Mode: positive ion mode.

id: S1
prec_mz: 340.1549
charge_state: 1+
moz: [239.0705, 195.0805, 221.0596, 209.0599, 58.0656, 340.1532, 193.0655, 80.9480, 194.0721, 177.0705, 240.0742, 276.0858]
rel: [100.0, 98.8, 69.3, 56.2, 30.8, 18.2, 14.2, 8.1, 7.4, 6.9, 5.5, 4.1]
The ion is C20H22NO4+. (p = 0.96). It comes off at 165 s.
Peak formulas, by exact mass: 340.1532 C20H22NO4+ precursor; 239.0705 C15H11O3+; 221.0596 C15H9O2+; 209.0599 C14H9O2+; 195.0805 C14H11O+; 193.0655 C14H9O+; 177.0705 C14H9+; 58.0656 C3H8N+

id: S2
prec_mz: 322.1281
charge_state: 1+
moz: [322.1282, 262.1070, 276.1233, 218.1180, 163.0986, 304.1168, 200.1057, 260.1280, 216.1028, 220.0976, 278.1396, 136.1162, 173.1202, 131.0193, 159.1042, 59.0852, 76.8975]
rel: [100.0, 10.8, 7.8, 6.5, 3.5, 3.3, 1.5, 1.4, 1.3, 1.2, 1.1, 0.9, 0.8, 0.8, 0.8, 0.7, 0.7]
Likely formula C16H19NO6 ([M+H]+, ion C16H20NO6+). (p = 0.92). It comes off at 26 s.
Peak formulas, by exact mass: 322.1282 C16H20NO6+ precursor; 304.1168 C16H18NO5+ (loss of H2O); 278.1396 C15H20NO4+ (loss of CO2); 276.1233 C15H18NO4+ (loss of CH2O2); 262.1070 C14H16NO4+ (loss of C2H4O2); 260.1280 C15H18NO3+ (loss of CH2O3); 220.0976 C12H14NO3+; 218.1180 C13H16NO2+; 216.1028 C13H14NO2+; 200.1057 C13H14NO+; 163.0986 C10H13NO+•; 59.0852 C4H11+

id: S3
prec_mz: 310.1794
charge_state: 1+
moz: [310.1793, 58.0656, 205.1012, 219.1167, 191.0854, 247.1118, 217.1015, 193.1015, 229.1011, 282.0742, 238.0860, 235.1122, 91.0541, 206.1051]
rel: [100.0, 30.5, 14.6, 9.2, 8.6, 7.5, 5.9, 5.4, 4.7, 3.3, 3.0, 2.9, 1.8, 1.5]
The ion is C20H24NO2+. (p = 1.00). It comes off at 200 s.
Peak formulas, by exact mass: 310.1793 C20H24NO2+ precursor; 247.1118 C18H15O+ (loss of C2H9NO); 238.0860 C15H12NO2+ (loss of C5H12); 235.1122 C17H15O+ (loss of C3H9NO); 229.1011 C18H13+ (loss of C2H11NO2); 219.1167 C17H15+ (loss of C3H9NO2); 217.1015 C17H13+ (loss of C3H11NO2); 205.1012 C16H13+; 193.1015 C15H13+; 191.0854 C15H11+; 91.0541 C7H7+; 58.0656 C3H8N+

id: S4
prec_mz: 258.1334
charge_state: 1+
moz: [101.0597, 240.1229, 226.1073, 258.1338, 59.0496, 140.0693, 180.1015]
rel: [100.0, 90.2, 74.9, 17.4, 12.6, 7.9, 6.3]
Best ion formula, uncertain: C12H20NO5+. (p = 0.50). It comes off at 170 s.
Chance of each structure for C12H19NO5 [M+H]+: COC(=O)CCCN(C)C(=O)C(C)=C(C)C(=O)O, p=6%; COC(=O)C1CCCN1C(=O)C(C)C(C)C(=O)O, p=4%; COC(=O)CCCNC(=O)C1C(C(=O)O)C1(C)C, p=3%; something else, p=87%
Peak formulas, by exact mass: 258.1338 C12H20NO5+ precursor; 240.1229 C12H18NO4+ (loss of H2O); 226.1073 C11H16NO4+ (loss of CH4O); 180.1015 C10H14NO2+ (loss of C2H6O3); 101.0597 C5H9O2+; 59.0496 C3H7O+

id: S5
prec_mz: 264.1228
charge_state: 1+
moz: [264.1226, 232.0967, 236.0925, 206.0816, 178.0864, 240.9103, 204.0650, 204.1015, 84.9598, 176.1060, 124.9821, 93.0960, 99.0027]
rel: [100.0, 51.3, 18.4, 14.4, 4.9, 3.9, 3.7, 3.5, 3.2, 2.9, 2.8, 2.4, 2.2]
Likely formula C14H17NO4 ([M+H]+, ion C14H18NO4+). (p = 0.85). It comes off at 168 s.
Peak formulas, by exact mass: 264.1226 C14H18NO4+ precursor; 236.0925 C12H14NO4+ (loss of C2H4); 232.0967 C13H14NO3+ (loss of CH4O); 206.0816 C11H12NO3+ (loss of C3H6O); 204.1015 C12H14NO2+ (loss of C2H4O2); 204.0650 C11H10NO3+ (loss of C3H8O); 178.0864 C10H12NO2+ (loss of C4H6O2); 176.1060 C11H14NO+ (loss of C3H4O3)

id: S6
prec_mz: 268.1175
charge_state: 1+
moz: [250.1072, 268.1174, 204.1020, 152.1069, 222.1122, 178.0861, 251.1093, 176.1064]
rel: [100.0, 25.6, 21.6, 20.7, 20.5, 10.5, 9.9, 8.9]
Likely formula C13H17NO5 ([M+H]+, ion C13H18NO5+). (p = 0.89). It comes off at 43 s.
Peak formulas, by exact mass: 268.1174 C13H18NO5+ precursor; 250.1072 C13H16NO4+ (loss of H2O); 222.1122 C12H16NO3+ (loss of CH2O2); 204.1020 C12H14NO2+ (loss of CH2O2 + H2O); 178.0861 C10H12NO2+ (loss of C3H6O3); 176.1064 C11H14NO+ (loss of C2H4O4); 152.1069 C9H14NO+

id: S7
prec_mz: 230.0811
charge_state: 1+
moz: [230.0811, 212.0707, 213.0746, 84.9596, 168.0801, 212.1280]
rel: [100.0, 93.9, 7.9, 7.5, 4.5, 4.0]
Likely formula C13H11NO3 ([M+H]+, ion C13H12NO3+). (p = 0.97). It comes off at 24 s.
Peak formulas, by exact mass: 230.0811 C13H12NO3+ precursor; 212.0707 C13H10NO2+ (loss of H2O); 168.0801 C12H10N+ (loss of CH2O3)

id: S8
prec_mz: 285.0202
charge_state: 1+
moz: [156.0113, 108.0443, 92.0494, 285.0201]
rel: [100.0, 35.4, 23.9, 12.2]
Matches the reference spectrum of Sulfachloropyridazine. Formula C10H9ClN4O2S, ion [M+H]+, structure Nc1ccc(S(=O)(=O)Nc2ccc(Cl)nn2)cc1. The isomer Sulfaclozine (Nc1ccc(S(=O)(=O)Nc2cncc(Cl)n2)cc1) fits about as well. It comes off at 170 s.
Peak formulas, by exact mass: 285.0201 C10H10ClN4O2S+ precursor; 156.0113 C6H6NO2S+; 108.0443 C6H6NO+; 92.0494 C6H6N+

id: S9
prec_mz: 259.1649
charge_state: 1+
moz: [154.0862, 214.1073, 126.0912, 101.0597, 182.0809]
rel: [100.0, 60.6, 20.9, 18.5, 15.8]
The ion is C12H23N2O4+. (p = 0.99). It comes off at 98 s.
Peak formulas, by exact mass: 214.1073 C10H16NO4+ (loss of C2H7N); 182.0809 C9H12NO3+ (loss of C3H11NO); 154.0862 C8H12NO2+; 126.0912 C7H12NO+; 101.0597 C5H9O2+

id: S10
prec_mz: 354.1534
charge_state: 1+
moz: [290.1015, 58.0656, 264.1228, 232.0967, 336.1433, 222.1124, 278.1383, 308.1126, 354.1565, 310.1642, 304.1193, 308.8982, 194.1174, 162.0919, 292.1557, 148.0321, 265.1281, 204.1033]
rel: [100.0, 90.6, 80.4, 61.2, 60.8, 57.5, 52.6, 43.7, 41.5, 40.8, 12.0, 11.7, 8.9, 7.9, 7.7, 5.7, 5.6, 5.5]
Likely formula C17H23NO7 ([M+H]+, ion C17H24NO7+). (p = 0.84). It comes off at 198 s.
Peak formulas, by exact mass: 354.1565 C17H24NO7+ precursor; 336.1433 C17H22NO6+ (loss of H2O); 310.1642 C16H24NO5+ (loss of CO2); 308.1126 C15H18NO6+ (loss of C2H6O); 304.1193 C16H18NO5+ (loss of CH6O2); 292.1557 C16H22NO4+ (loss of CH2O3); 290.1015 C15H16NO5+ (loss of C2H8O2); 278.1383 C15H20NO4+ (loss of C2H4O3); 264.1228 C14H18NO4+ (loss of C3H6O3); 232.0967 C13H14NO3+; 222.1124 C12H16NO3+; 204.1033 C12H14NO2+; 194.1174 C11H16NO2+; 162.0919 C10H12NO+; 58.0656 C3H8N+

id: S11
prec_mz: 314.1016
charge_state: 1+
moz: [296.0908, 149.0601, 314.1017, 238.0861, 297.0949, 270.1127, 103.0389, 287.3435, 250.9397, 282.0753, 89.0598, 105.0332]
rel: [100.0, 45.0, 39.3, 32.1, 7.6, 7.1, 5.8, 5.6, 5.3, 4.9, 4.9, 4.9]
Likely formula C17H15NO5 ([M+H]+, ion C17H16NO5+). (p = 0.90). It comes off at 114 s.
Peak formulas, by exact mass: 314.1017 C17H16NO5+ precursor; 296.0908 C17H14NO4+ (loss of H2O); 282.0753 C16H12NO4+ (loss of CH4O); 270.1127 C16H16NO3+ (loss of CO2); 238.0861 C15H12NO2+ (loss of C2H4O3); 149.0601 C9H9O2+; 105.0332 C7H5O+; 103.0389 C4H7O3+

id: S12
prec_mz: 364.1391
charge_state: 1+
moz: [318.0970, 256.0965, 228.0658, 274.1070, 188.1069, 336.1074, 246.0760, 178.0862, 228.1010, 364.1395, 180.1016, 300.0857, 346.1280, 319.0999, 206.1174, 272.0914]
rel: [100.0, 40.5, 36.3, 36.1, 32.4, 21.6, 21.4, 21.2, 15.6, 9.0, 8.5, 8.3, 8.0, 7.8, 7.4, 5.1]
The ion is C18H22NO7+. (p = 0.99). It comes off at 148 s.
Peak formulas, by exact mass: 364.1395 C18H22NO7+ precursor; 346.1280 C18H20NO6+ (loss of H2O); 336.1074 C16H18NO7+ (loss of C2H4); 318.0970 C16H16NO6+ (loss of C2H6O); 300.0857 C16H14NO5+ (loss of C2H8O2); 274.1070 C15H16NO4+ (loss of C3H6O3); 272.0914 C15H14NO4+ (loss of C3H8O3); 256.0965 C15H14NO3+; 246.0760 C13H12NO4+; 228.1010 C14H14NO2+; 228.0658 C13H10NO3+; 206.1174 C12H16NO2+; 188.1069 C12H14NO+; 180.1016 C10H14NO2+; 178.0862 C10H12NO2+

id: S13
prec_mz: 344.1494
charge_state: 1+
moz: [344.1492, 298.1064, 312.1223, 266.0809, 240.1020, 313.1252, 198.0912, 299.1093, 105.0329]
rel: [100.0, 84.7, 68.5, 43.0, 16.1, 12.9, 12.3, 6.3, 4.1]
Likely formula C19H21NO5 ([M+H]+, ion C19H22NO5+). (p = 0.92). It comes off at 190 s.
Peak formulas, by exact mass: 344.1492 C19H22NO5+ precursor; 312.1223 C18H18NO4+ (loss of CH4O); 298.1064 C17H16NO4+ (loss of C2H6O); 266.0809 C16H12NO3+ (loss of C3H10O2); 240.1020 C15H14NO2+; 198.0912 C13H12NO+; 105.0329 C7H5O+

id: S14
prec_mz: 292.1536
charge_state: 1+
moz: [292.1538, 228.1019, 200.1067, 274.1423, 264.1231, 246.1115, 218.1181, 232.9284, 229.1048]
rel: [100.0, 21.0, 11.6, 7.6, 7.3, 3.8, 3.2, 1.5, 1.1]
Likely formula C16H21NO4 ([M+H]+, ion C16H22NO4+). (p = 0.96). It comes off at 192 s.
Peak formulas, by exact mass: 292.1538 C16H22NO4+ precursor; 274.1423 C16H20NO3+ (loss of H2O); 264.1231 C14H18NO4+ (loss of C2H4); 246.1115 C14H16NO3+ (loss of C2H6O); 228.1019 C14H14NO2+ (loss of C2H8O2); 218.1181 C13H16NO2+ (loss of C3H6O2); 200.1067 C13H14NO+ (loss of C3H8O3)

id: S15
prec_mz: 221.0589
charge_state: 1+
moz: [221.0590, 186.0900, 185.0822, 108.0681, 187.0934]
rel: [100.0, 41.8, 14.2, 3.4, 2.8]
Likely formula C10H9ClN4 ([M+H]+, ion C10H10ClN4+). (p = 0.98). It comes off at 171 s.
Chance of each structure for C10H9ClN4 [M+H]+: 4-N-(6-chloropyridazin-3-yl)benzene-1,4-diamine, Nc1ccc(Nc2ccc(Cl)nn2)cc1, p=15%; 4-N-(5-chloropyrimidin-2-yl)benzene-1,4-diamine, Nc1ccc(Nc2ncc(Cl)cn2)cc1, p=4%; Nc1ccc(Nc2nccc(Cl)n2)cc1 (in silico), p=3%; something else, p=78%
Peak formulas, by exact mass: 221.0590 C10H10ClN4+ precursor; 186.0900 C10H10N4+•; 185.0822 C10H9N4+ (loss of HCl)

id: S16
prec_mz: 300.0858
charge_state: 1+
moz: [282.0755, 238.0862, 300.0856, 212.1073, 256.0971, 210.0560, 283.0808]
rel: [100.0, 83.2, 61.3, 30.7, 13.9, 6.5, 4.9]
Likely formula C16H13NO5 ([M+H]+, ion C16H14NO5+). (p = 0.91). It comes off at 55 s.
Peak formulas, by exact mass: 300.0856 C16H14NO5+ precursor; 282.0755 C16H12NO4+ (loss of H2O); 256.0971 C15H14NO3+ (loss of CO2); 238.0862 C15H12NO2+ (loss of CH2O3); 212.1073 C14H14NO+ (loss of C2O4); 210.0560 C13H8NO2+ (loss of C3H6O3)

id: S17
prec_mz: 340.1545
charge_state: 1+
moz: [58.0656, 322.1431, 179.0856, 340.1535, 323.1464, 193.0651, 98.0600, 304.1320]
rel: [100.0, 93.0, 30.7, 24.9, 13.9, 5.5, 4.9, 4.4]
The ion is C20H22NO4+. (p = 0.97). It comes off at 188 s.
Peak formulas, by exact mass: 340.1535 C20H22NO4+ precursor; 322.1431 C20H20NO3+ (loss of H2O); 304.1320 C20H18NO2+ (loss of 2 H2O); 193.0651 C14H9O+; 179.0856 C14H11+; 98.0600 C5H8NO+; 58.0656 C3H8N+

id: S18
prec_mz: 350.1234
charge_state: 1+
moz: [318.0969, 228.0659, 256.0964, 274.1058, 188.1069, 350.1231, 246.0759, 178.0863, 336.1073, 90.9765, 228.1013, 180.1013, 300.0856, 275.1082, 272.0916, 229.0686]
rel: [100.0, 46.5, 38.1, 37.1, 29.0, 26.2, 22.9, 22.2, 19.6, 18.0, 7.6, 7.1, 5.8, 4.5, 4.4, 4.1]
Likely formula C17H19NO7 ([M+H]+, ion C17H20NO7+). (p = 0.94). It comes off at 94 s.
Peak formulas, by exact mass: 350.1231 C17H20NO7+ precursor; 336.1073 C16H18NO7+ (loss of CH2); 318.0969 C16H16NO6+ (loss of CH4O); 300.0856 C16H14NO5+ (loss of CH6O2); 274.1058 C15H16NO4+ (loss of C2H4O3); 272.0916 C15H14NO4+ (loss of C2H6O3); 256.0964 C15H14NO3+ (loss of C2H6O4); 246.0759 C13H12NO4+; 228.1013 C14H14NO2+; 228.0659 C13H10NO3+; 188.1069 C12H14NO+; 180.1013 C10H14NO2+; 178.0863 C10H12NO2+

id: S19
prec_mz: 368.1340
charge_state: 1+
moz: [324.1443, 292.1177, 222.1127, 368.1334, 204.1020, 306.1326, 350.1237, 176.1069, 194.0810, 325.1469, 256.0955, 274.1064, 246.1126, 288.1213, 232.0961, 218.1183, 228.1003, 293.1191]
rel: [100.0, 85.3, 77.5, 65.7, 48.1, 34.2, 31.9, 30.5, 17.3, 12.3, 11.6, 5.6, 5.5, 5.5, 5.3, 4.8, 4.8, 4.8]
Likely formula C17H21NO8 ([M+H]+, ion C17H22NO8+). (p = 0.91). It comes off at 161 s.
Peak formulas, by exact mass: 368.1334 C17H22NO8+ precursor; 350.1237 C17H20NO7+ (loss of H2O); 324.1443 C16H22NO6+ (loss of CO2); 306.1326 C16H20NO5+ (loss of CH2O3); 292.1177 C15H18NO5+ (loss of C2H4O3); 288.1213 C16H18NO4+ (loss of CH4O4); 274.1064 C15H16NO4+ (loss of C2H6O4); 256.0955 C15H14NO3+; 246.1126 C14H16NO3+; 232.0961 C13H14NO3+; 228.1003 C14H14NO2+; 222.1127 C12H16NO3+; 218.1183 C13H16NO2+; 204.1020 C12H14NO2+; 194.0810 C10H12NO3+; 176.1069 C11H14NO+

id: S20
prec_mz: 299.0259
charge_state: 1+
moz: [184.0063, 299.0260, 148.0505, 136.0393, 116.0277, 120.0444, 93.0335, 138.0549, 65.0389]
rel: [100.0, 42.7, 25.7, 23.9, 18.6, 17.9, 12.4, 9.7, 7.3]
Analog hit: sulfamethizole | Cc1nnc(NS(=O)(=O)c2ccc(N)cc2)s1 | [M+H]+ | delta +27.9949 | +CO. Ion C10H11N4O3S2+, neutral C10H10N4O3S2. The formula is firmer than the structure. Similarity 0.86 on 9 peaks. It comes off at 169 s.
Peak formulas, by exact mass: 299.0260 C10H11N4O3S2+ precursor; 184.0063 C7H6NO3S+; 148.0505 C7H6N3O+; 138.0549 C7H8NO2+; 136.0393 C7H6NO2+; 120.0444 C7H6NO+; 116.0277 C3H6N3S+; 93.0335 C6H5O+; 65.0389 C5H5+

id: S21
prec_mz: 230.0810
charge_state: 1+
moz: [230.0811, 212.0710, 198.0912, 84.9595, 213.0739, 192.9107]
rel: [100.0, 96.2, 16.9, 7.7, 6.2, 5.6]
Likely formula C13H11NO3 ([M+H]+, ion C13H12NO3+). (p = 0.95). It comes off at 92 s.
Peak formulas, by exact mass: 230.0811 C13H12NO3+ precursor; 212.0710 C13H10NO2+ (loss of H2O)

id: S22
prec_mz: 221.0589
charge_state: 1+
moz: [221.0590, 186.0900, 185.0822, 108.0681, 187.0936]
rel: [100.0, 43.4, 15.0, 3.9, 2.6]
Likely formula C10H9ClN4 ([M+H]+, ion C10H10ClN4+). (p = 0.98). It comes off at 54 s.
Chance of each structure for C10H9ClN4 [M+H]+: 4-N-(6-chloropyridazin-3-yl)benzene-1,4-diamine, Nc1ccc(Nc2ccc(Cl)nn2)cc1, p=16%; 4-N-(5-chloropyrimidin-2-yl)benzene-1,4-diamine, Nc1ccc(Nc2ncc(Cl)cn2)cc1, p=4%; Nc1ccc(Nc2nccc(Cl)n2)cc1 (in silico), p=3%; something else, p=77%
Peak formulas, by exact mass: 221.0590 C10H10ClN4+ precursor; 186.0900 C10H10N4+•; 185.0822 C10H9N4+ (loss of HCl)

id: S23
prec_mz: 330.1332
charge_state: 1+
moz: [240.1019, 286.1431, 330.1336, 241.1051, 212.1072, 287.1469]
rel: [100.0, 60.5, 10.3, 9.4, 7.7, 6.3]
Likely formula C18H19NO5 ([M+H]+, ion C18H20NO5+). (p = 0.74). It comes off at 159 s.
Peak formulas, by exact mass: 330.1336 C18H20NO5+ precursor; 286.1431 C17H20NO3+ (loss of CO2); 240.1019 C15H14NO2+ (loss of C3H6O3); 212.1072 C14H14NO+

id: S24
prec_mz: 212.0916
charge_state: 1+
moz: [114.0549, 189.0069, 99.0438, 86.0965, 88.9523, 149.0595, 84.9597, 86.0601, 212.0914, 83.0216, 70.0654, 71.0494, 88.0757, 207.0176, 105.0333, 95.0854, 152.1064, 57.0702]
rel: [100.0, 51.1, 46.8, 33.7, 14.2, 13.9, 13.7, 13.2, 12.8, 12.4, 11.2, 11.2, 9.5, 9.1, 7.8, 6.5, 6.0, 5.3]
The ion is C10H14NO4+. (p = 0.98). It comes off at 29 s.
Peak formulas, by exact mass: 212.0914 C10H14NO4+ precursor; 149.0595 C9H9O2+ (loss of CH5NO2); 114.0549 C5H8NO2+ (loss of C5H6O2); 105.0333 C7H5O+; 99.0438 C5H7O2+; 95.0854 C7H11+; 88.0757 C4H10NO+; 86.0601 C4H8NO+; 71.0494 C4H7O+; 70.0654 C4H8N+; 57.0702 C4H9+

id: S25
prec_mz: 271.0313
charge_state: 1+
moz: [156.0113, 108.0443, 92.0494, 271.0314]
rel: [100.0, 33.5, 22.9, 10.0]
Level 2: sulfamethizole | C9H10N4O2S2 | [M+H]+ | Cc1nnc(NS(=O)(=O)c2ccc(N)cc2)s1. (Benzene and substituted derivatives). It comes off at 151 s.
Peak formulas, by exact mass: 271.0314 C9H11N4O2S2+ precursor; 156.0113 C6H6NO2S+ (*S(=O)(=O)c1ccc(N)cc1); 108.0443 C6H6NO+; 92.0494 C6H6N+ (*c1ccc(N)cc1)

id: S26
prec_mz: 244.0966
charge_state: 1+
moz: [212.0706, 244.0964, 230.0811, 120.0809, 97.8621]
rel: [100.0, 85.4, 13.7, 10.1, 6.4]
Likely formula C14H13NO3 ([M+H]+, ion C14H14NO3+). (p = 0.92). It comes off at 155 s.
Chance of each structure for C14H13NO3 [M+H]+: methyl 8-oxo-5,6,7,9-tetrahydrocarbazole-3-carboxylate, COC(=O)c1ccc2[nH]c3c(c2c1)CCCC3=O, p=44%; methyl 2-methoxy-6-pyridin-4-ylbenzoate, COC(=O)c1c(OC)cccc1-c1ccncc1, p=5%; methyl 8-oxo-5,6,7,9-tetrahydrocarbazole-2-carboxylate, COC(=O)c1ccc2c3c([nH]c2c1)C(=O)CCC3, p=4%; something else, p=47%
Peak formulas, by exact mass: 244.0964 C14H14NO3+ precursor; 230.0811 C13H12NO3+ (loss of CH2); 212.0706 C13H10NO2+ (loss of CH4O); 120.0809 C8H10N+

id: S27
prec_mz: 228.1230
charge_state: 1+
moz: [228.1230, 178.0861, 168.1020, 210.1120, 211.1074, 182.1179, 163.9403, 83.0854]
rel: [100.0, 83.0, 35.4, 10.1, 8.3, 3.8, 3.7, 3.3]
Likely formula C11H17NO4 ([M+H]+, ion C11H18NO4+). (p = 0.81). It comes off at 21 s.
Peak formulas, by exact mass: 228.1230 C11H18NO4+ precursor; 210.1120 C11H16NO3+ (loss of H2O); 182.1179 C10H16NO2+ (loss of CH2O2); 178.0861 C10H12NO2+ (loss of CH6O2); 168.1020 C9H14NO2+ (loss of C2H4O2); 83.0854 C6H11+

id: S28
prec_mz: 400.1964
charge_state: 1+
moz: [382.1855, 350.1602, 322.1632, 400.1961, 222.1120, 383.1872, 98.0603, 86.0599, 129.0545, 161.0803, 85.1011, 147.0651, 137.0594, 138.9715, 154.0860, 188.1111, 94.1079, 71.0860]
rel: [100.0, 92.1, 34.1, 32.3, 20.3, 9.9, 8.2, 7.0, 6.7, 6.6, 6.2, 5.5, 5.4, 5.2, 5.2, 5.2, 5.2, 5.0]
Level 4: C19H29NO8 | [M+H]+. It comes off at 196 s.
Peak formulas, by exact mass: 400.1961 C19H30NO8+ precursor; 382.1855 C19H28NO7+ (loss of H2O); 350.1602 C18H24NO6+ (loss of CH6O2); 322.1632 C17H24NO5+ (loss of C2H6O3); 222.1120 C12H16NO3+; 161.0803 C7H13O4+; 154.0860 C8H12NO2+; 147.0651 C6H11O4+; 137.0594 C8H9O2+; 129.0545 C6H9O3+; 98.0603 C5H8NO+; 86.0599 C4H8NO+; 85.1011 C6H13+; 71.0860 C5H11+

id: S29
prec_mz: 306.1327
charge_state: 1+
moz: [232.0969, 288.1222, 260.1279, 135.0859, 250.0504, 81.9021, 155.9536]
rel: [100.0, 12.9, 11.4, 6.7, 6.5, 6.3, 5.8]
Likely formula C16H19NO5 ([M+H]+, ion C16H20NO5+). (p = 0.88). It comes off at 156 s.
Peak formulas, by exact mass: 288.1222 C16H18NO4+ (loss of H2O); 260.1279 C15H18NO3+ (loss of CH2O2); 232.0969 C13H14NO3+ (loss of C3H6O2)

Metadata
Acquired on: Q Exactive
Preparation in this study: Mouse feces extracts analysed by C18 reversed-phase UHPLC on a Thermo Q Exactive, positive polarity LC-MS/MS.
Run details: run type: standard
Title: SEED - Fpr1
